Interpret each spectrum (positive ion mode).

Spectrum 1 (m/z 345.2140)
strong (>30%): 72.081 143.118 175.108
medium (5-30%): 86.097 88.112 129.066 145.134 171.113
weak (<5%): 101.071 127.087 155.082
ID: Ion C15H29N4O5+, likely [M+H]+ of C15H28N4O5; structure open. Class: Polypeptides. Estimated probability 0.95. It comes off at 111 s.
Annotated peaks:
m/z 175.108 C7H15N2O3+ loss of C8H14N2O2
m/z 171.113 C8H15N2O2+ loss of C7H14N2O3
m/z 155.082 C7H11N2O2+ loss of C8H18N2O3
m/z 145.134 C7H17N2O+
m/z 143.118 C7H15N2O+
m/z 129.066 C5H9N2O2+
m/z 101.071 C4H9N2O+
m/z 88.112 C5H14N+
m/z 86.097 C5H12N+
m/z 72.081 C4H10N+
Chance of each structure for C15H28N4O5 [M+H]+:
CCC(C)C(NC(=O)CN)C(=O)NC(C(=O)NCC(=O)O)C(C)C (in silico) (7%)
CCC(C)C(N)C(=O)NCC(=O)NC(C(=O)NCC(=O)O)C(C)C (in silico) (6%)
something else (87%)

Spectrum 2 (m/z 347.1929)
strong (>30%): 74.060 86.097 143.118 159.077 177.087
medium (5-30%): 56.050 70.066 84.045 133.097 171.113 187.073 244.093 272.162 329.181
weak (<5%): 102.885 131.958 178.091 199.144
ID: Ion C14H27N4O6+, likely [M+H]+ of C14H26N4O6; structure open. Class: Polypeptides. Estimated probability 0.96. It comes off at 38 s.
Annotated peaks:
m/z 272.162 C12H22N3O4+ loss of C2H5NO2
m/z 244.093 C9H14N3O5+ loss of C5H13NO
m/z 199.144 C10H19N2O2+ loss of C4H8N2O4
m/z 187.073 C7H11N2O4+ loss of C7H16N2O2
m/z 177.087 C6H13N2O4+ loss of C8H14N2O2
m/z 171.113 C8H15N2O2+ loss of C6H12N2O4
m/z 159.077 C6H11N2O3+ loss of C8H16N2O3
m/z 143.118 C7H15N2O+
m/z 133.097 C5H13N2O2+
m/z 86.097 C5H12N+
m/z 84.045 C4H6NO+
m/z 74.060 C3H8NO+
m/z 70.066 C4H8N+
m/z 56.050 C3H6N+

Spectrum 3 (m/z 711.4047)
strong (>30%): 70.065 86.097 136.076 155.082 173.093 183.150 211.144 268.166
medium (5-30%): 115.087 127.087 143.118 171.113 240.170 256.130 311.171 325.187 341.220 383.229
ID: Composition C32H55N8O10+; not identified further. Class: Carboxylic acids and derivatives. Estimated probability 0.97. It comes off at 166 s.
Annotated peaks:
m/z 268.166 C13H22N3O3+
m/z 256.130 C11H18N3O4+
m/z 240.170 C12H22N3O2+
m/z 211.144 C11H19N2O2+
m/z 183.150 C10H19N2O+
m/z 173.093 C7H13N2O3+
m/z 171.113 C8H15N2O2+
m/z 155.082 C7H11N2O2+
m/z 143.118 C7H15N2O+
m/z 136.076 C8H10NO+
m/z 127.087 C6H11N2O+
m/z 115.087 C5H11N2O+
m/z 86.097 C5H12N+
m/z 70.065 C4H8N+

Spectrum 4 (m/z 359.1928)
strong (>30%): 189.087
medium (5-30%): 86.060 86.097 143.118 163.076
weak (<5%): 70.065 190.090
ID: Ion C15H27N4O6+, likely [M+H]+ of C15H26N4O6; structure open. Class: Carboxylic acids and derivatives. Estimated probability 0.99. It comes off at 37 s.
Annotated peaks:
m/z 189.087 C7H13N2O4+ loss of C8H14N2O2
m/z 163.076 C10H11O2+ loss of C5H16N4O4
m/z 143.118 C7H15N2O+
m/z 86.097 C5H12N+
m/z 86.060 C4H8NO+
m/z 70.065 C4H8N+
Chance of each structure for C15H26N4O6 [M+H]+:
CC(C)CC(NC(=O)CN)C(=O)N1CC(O)CC1C(=O)NCC(=O)O (in silico) (10%)
CCC(C)C(NC(=O)CN)C(=O)N1CC(O)CC1C(=O)NCC(=O)O (in silico) (4%)
something else (86%)

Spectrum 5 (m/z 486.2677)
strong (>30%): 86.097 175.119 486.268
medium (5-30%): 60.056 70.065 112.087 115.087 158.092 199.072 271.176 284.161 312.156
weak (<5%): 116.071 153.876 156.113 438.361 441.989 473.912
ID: Ion formula probably C20H36N7O7+. Estimated probability 0.63. It comes off at 54 s.
Annotated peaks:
m/z 486.268 C20H36N7O7+ precursor
m/z 312.156 C14H22N3O5+ loss of C6H14N4O2
m/z 284.161 C13H22N3O4+
m/z 199.072 C8H11N2O4+
m/z 175.119 C6H15N4O2+
m/z 158.092 C6H12N3O2+
m/z 156.113 C7H14N3O+
m/z 116.071 C5H10NO2+
m/z 115.087 C5H11N2O+
m/z 112.087 C5H10N3+
m/z 86.097 C5H12N+
m/z 70.065 C4H8N+

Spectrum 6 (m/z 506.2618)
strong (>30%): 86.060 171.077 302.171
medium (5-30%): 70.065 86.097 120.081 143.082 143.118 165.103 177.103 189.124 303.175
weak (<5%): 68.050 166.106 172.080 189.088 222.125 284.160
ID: Ion C24H36N5O7+, likely [M+H]+ of C24H35N5O7; structure open. Class: Carboxylic acids and derivatives. Estimated probability 0.98. It comes off at 171 s.
Annotated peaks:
m/z 302.171 C13H24N3O5+
m/z 189.124 C8H17N2O3+
m/z 189.088 C7H13N2O4+
m/z 177.103 C10H13N2O+
m/z 171.077 C7H11N2O3+
m/z 165.103 C9H13N2O+
m/z 143.118 C7H15N2O+
m/z 143.082 C6H11N2O2+
m/z 120.081 C8H10N+
m/z 86.097 C5H12N+
m/z 86.060 C4H8NO+
m/z 70.065 C4H8N+
m/z 68.050 C4H6N+

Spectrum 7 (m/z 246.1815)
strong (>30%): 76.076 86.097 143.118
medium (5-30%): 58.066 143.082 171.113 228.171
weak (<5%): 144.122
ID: Ion C11H24N3O3+, likely [M+H]+ of C11H23N3O3; structure open. Class: Carboxylic acids and derivatives. Estimated probability 0.99. It comes off at 47 s.
Annotated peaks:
m/z 228.171 C11H22N3O2+ loss of H2O
m/z 171.113 C8H15N2O2+ loss of C3H9NO
m/z 143.118 C7H15N2O+ loss of C4H9NO2
m/z 143.082 C6H11N2O2+ loss of C5H13NO
m/z 86.097 C5H12N+ loss of C6H12N2O3
m/z 76.076 C3H10NO+ loss of C8H14N2O2
m/z 58.066 C3H8N+ loss of C8H16N2O3
Chance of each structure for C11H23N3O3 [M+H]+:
CC(C)CC(NC(=O)CN)C(=O)NCC(C)O (in silico) (12%)
CC(C)CC(N)C(=O)NCC(=O)NCC(C)O (in silico) (4%)
CCC(C)C(NC(=O)CN)C(=O)NCC(C)O (in silico) (3%)
something else (81%)

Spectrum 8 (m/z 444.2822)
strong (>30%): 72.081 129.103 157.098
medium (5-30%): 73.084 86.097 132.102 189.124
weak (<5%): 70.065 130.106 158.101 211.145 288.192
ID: Ion C20H38N5O6+, likely [M+H]+ of C20H37N5O6; structure open. Estimated probability 0.93. It comes off at 161 s.
Annotated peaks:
m/z 211.145 C11H19N2O2+
m/z 189.124 C8H17N2O3+
m/z 157.098 C7H13N2O2+
m/z 132.102 C6H14NO2+
m/z 129.103 C6H13N2O+
m/z 86.097 C5H12N+
m/z 72.081 C4H10N+
Chance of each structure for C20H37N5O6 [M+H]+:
CC(NC(=O)C(NC(=O)C(NC(=O)C(NC(=O)CN)C(C)C)C(C)C)C(C)C)C(=O)O (in silico) (12%)
CC(NC(=O)C(NC(=O)C(NC(=O)CN)C(C)C)C(C)C)C(=O)NC(C(=O)O)C(C)C (in silico) (3%)
something else (85%)

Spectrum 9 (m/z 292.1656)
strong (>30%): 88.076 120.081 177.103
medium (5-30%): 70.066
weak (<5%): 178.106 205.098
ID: Composition C15H22N3O3+; not identified further. Class: Carboxylic acids and derivatives. Estimated probability 0.99. It comes off at 127 s.
Annotated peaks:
m/z 177.103 C10H13N2O+ loss of C5H9NO2
m/z 120.081 C8H10N+ loss of C7H12N2O3
m/z 88.076 C4H10NO+
m/z 70.066 C4H8N+

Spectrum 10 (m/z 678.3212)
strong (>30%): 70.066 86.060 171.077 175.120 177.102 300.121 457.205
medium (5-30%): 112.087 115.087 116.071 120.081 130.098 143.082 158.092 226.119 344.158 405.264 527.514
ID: Ion C29H44N9O10+, likely [M+H]+ of C29H43N9O10; structure open. Class: Carboxylic acids and derivatives. Estimated probability 0.95. It comes off at 59 s.
Annotated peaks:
m/z 457.205 C18H29N6O8+
m/z 226.119 C10H16N3O3+
m/z 177.102 C10H13N2O+
m/z 175.120 C6H15N4O2+
m/z 171.077 C7H11N2O3+
m/z 158.092 C6H12N3O2+
m/z 143.082 C6H11N2O2+
m/z 130.098 C5H12N3O+
m/z 120.081 C8H10N+
m/z 116.071 C5H10NO2+
m/z 115.087 C5H11N2O+
m/z 112.087 C5H10N3+
m/z 86.060 C4H8NO+
m/z 70.066 C4H8N+
Chance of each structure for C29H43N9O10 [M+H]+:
NCC(=O)NC(Cc1ccccc1)C(=O)N1CC(O)CC1C(=O)NCC(=O)NC(CCC(=O)O)C(=O)NC(CCCN=C(N)N)C(=O)O (15%)
something else (85%)

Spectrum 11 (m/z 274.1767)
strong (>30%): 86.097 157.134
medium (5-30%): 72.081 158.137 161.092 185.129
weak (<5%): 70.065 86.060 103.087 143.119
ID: Ion C12H24N3O4+, likely [M+H]+ of C12H23N3O4; structure open. Class: Polypeptides. Estimated probability 0.95. It comes off at 37 s.
Annotated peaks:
m/z 185.129 C9H17N2O2+ loss of C3H7NO2
m/z 161.092 C6H13N2O3+ loss of C6H11NO
m/z 157.134 C8H17N2O+ loss of C4H7NO3
m/z 143.119 C7H15N2O+ loss of C5H9NO3
m/z 86.097 C5H12N+ loss of C7H12N2O4
m/z 86.060 C4H8NO+ loss of C8H16N2O3
m/z 72.081 C4H10N+
Chance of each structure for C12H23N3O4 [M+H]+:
Ile-Ala-Ala, CCC(C)C(N)C(=O)NC(C)C(=O)NC(C)C(=O)O (15%)
Leu-Ala-Ala, CC(C)CC(N)C(=O)NC(C)C(=O)NC(C)C(=O)O (11%)
something else (74%)

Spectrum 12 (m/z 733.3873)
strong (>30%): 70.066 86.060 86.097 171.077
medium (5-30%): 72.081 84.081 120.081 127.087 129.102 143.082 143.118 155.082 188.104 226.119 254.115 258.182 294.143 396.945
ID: Composition C32H54N8NaO10+; not identified further. Another ion of the same compound would help confirm this. Estimated probability 0.95. It comes off at 167 s.
Annotated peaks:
m/z 258.182 C12H24N3O3+
m/z 226.119 C10H16N3O3+
m/z 188.104 C7H14N3O3+
m/z 171.077 C7H11N2O3+
m/z 155.082 C7H11N2O2+
m/z 143.118 C7H15N2O+
m/z 143.082 C6H11N2O2+
m/z 129.102 C6H13N2O+
m/z 127.087 C6H11N2O+
m/z 120.081 C8H10N+
m/z 86.097 C5H12N+
m/z 86.060 C4H8NO+
m/z 84.081 C5H10N+
m/z 72.081 C4H10N+
m/z 70.066 C4H8N+

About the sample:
Source: Homo sapiens
Mass spectrometer: Q Exactive
Treatment: no bleaching (control)
Method: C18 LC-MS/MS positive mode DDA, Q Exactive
Material: tooth crown (enamel and dentin)
Data set: phase 3 300 human teeth samples
Repository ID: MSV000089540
